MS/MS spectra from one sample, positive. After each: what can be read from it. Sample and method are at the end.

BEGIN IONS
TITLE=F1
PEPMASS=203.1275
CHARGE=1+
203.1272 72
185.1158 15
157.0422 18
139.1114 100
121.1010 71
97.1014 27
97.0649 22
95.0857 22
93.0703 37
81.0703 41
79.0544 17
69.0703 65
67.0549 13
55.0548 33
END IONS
C10H18O4, seen as [M+H]+. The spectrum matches Sebacic acid, O=C(O)CCCCCCCCC(=O)O (MSI level 2). Shorthand FA 10:1;O2. RT = 415 s Energy setting: 40.
Fragment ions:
- 55.0548 C4H7+
- 67.0549 C5H7+
- 69.0703 C5H9+
- 79.0544 C6H7+
- 81.0703 C6H9+
- 93.0703 C7H9+
- 95.0857 C7H11+
- 97.0649 C6H9O+
- 97.1014 C7H13+
- 121.1010 C9H13+
- 139.1114 C9H15O+
- 203.1272 C10H19O4+ precursor

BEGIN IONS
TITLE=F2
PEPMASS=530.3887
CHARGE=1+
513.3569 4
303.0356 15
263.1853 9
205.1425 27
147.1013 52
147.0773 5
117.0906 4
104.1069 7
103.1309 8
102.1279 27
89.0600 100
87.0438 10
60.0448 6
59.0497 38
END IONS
Ion formula C25H56NO10+; adduct and structure open. RT = 415 s Energy setting: 40.
Fragment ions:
- 59.0497 C3H7O+
- 87.0438 C4H7O2+
- 89.0600 C4H9O2+
- 117.0906 C6H13O2+
- 147.1013 C7H15O3+
- 263.1853 C13H27O5+

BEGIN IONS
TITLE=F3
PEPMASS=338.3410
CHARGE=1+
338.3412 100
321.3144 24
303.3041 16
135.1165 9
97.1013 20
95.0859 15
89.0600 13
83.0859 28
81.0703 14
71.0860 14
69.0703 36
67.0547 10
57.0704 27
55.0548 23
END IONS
Ion formula C22H44NO+; adduct and structure open. RT = 412 s Energy setting: 40.
Fragment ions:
- 55.0548 C4H7+
- 57.0704 C4H9+
- 67.0547 C5H7+
- 69.0703 C5H9+
- 71.0860 C5H11+
- 81.0703 C6H9+
- 83.0859 C6H11+
- 95.0859 C7H11+
- 97.1013 C7H13+
- 135.1165 C10H15+
- 303.3041 C22H39+
- 321.3144 C22H41O+
- 338.3412 C22H44NO+ precursor

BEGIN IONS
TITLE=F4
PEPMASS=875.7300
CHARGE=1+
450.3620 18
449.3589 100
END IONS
Ion formula C52H100NaO8+; adduct and structure open. Class: Fatty Acyls. RT = 415 s Energy setting: 40.
Fragment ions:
- 449.3589 C26H50NaO4+

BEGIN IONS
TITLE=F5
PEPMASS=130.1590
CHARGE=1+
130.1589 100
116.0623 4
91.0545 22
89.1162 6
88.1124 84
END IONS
Ion formula C8H20N+; adduct and structure open. RT = 416 s Energy setting: 40.
Fragment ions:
- 88.1124 C5H14N+
- 130.1589 C8H20N+ precursor

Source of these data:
Sample origin: Homo sapiens
Mass spectrometer: Thermo Q Exactive HF-X Orbitrap
Study design: Untargeted metabolomics of ferroptosis-resistant gastric cancer cells (SNU-668, Erastin-resistant) with ESRP1 knocked down by shRNA versus non-targeting control shRNA. The study asks how loss of ESRP1 changes cell metabolism.
Method: positive ion mode
Genotype: non-targeting control shRNA
Material: gastric cancer cells
Strain: SNU-668 Erastin-resistant
This injection: sample source: NC5
Title: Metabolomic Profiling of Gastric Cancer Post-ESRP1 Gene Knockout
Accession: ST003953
